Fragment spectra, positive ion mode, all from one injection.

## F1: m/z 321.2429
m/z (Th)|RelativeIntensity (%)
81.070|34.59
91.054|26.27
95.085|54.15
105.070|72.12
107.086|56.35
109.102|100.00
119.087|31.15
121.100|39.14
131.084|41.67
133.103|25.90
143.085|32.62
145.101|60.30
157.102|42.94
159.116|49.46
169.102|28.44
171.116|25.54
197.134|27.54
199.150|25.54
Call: Peaks explained: 159.116 C12H15+, 145.101 C11H13+, 109.102 C8H13+, 107.086 C8H11+, 105.070 C8H9+, 95.085 C7H11+. Ion formula C20H33O3+; adduct and structure open. Observed at 506 s.

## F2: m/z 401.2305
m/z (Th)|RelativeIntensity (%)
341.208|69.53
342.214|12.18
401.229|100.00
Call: C22H34NaO5+; most likely C22H34O5 as [M+Na]+. No structure assigned. Observed at 506 s.

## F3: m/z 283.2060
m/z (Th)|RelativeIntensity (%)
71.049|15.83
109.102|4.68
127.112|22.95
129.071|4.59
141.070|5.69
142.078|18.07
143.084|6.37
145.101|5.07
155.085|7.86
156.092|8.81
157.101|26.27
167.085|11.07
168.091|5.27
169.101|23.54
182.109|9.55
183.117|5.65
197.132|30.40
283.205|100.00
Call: Ion formula C20H27O+; adduct and structure open. Observed at 506 s.

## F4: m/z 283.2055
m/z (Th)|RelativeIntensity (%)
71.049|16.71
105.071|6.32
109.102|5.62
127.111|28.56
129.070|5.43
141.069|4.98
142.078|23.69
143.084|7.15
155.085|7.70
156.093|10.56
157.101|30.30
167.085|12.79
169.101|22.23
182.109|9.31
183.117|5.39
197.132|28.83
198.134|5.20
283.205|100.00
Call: Ion formula C20H27O+; adduct and structure open. Observed at 507 s.

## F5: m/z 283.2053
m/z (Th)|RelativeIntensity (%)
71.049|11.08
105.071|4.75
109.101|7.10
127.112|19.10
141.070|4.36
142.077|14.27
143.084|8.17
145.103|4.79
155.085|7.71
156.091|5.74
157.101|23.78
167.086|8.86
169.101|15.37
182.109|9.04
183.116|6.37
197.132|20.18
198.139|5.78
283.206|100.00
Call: Main product ions: 197.132 C15H17+, 157.101 C12H13+. Ion formula C20H27O+; adduct and structure open. Observed at 508 s.

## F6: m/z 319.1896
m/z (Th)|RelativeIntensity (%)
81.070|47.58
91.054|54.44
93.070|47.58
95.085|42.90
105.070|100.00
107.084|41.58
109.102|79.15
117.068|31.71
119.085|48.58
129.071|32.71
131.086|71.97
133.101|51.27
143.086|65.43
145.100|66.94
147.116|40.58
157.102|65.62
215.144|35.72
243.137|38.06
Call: Main product ions: 145.100 C11H13+, 143.086 C11H11+, 131.086 C10H11+, 109.102 C8H13+, 105.070 C8H9+, 91.054 C7H7+. Ion formula C19H27O4+; adduct and structure open. Observed at 510 s.

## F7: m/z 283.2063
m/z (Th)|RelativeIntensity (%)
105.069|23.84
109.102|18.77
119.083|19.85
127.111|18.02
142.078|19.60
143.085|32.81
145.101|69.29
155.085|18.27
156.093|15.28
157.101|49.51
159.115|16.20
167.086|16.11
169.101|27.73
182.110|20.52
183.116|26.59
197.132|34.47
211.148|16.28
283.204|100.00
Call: Ion formula C20H27O+; adduct and structure open. Observed at 510 s.

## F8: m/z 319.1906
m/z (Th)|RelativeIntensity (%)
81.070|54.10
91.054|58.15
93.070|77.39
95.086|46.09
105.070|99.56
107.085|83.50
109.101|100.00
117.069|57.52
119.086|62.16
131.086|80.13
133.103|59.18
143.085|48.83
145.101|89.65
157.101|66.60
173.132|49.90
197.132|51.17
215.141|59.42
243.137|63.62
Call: Ion formula C19H27O4+; adduct and structure open. Observed at 510 s.

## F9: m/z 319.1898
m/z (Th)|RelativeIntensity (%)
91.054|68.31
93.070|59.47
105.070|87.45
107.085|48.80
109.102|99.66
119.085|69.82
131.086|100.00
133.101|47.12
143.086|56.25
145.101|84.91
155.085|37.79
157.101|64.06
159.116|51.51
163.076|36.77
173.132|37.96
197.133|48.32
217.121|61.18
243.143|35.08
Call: Fragment formulas: 145.101 C11H13+, 131.086 C10H11+, 109.102 C8H13+, 105.070 C8H9+. Ion formula C19H27O4+; adduct and structure open. Observed at 511 s.

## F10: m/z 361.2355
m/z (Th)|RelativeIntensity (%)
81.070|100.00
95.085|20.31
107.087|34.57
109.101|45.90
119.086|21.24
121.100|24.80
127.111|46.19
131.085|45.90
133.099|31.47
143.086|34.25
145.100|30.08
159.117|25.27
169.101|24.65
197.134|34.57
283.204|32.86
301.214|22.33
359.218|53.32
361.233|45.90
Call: Assigned ions: 131.085 C10H11+, 127.111 C8H15O+, 109.101 C8H13+, 81.070 C6H9+. Ion formula C22H33O4+; adduct and structure open. Observed at 511 s.

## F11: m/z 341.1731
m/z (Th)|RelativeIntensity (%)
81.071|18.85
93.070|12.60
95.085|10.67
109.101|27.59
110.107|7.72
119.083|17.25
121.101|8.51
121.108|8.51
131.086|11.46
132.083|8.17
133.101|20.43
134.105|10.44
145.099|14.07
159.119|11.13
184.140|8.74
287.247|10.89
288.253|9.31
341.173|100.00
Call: Ion formula C19H26NaO4+; adduct and structure open. Another ion of the same compound would help confirm this. Observed at 512 s.

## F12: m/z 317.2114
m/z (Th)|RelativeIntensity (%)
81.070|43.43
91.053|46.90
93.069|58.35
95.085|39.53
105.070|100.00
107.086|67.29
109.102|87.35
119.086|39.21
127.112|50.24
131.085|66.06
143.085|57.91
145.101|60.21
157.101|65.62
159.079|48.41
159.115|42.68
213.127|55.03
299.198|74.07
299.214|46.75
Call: Peaks explained: 131.085 C10H11+, 109.102 C8H13+, 107.086 C8H11+, 105.070 C8H9+. Ion formula C20H29O3+; adduct and structure open. Observed at 516 s.
Chance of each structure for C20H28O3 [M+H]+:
- 15% CC(C)c1ccc2c(c1)C(O)CC1C(C)(C(=O)O)CCCC21C
- 6% 5,6-epoxyretinoate, CC(C=CC12OC1(C)CCCC2(C)C)=CC=CC(C)=CC(=O)O
- 79% other

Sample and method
Organism: Dictyotales
Acquired on: UHPLC-ESI-MS qTof
Preparation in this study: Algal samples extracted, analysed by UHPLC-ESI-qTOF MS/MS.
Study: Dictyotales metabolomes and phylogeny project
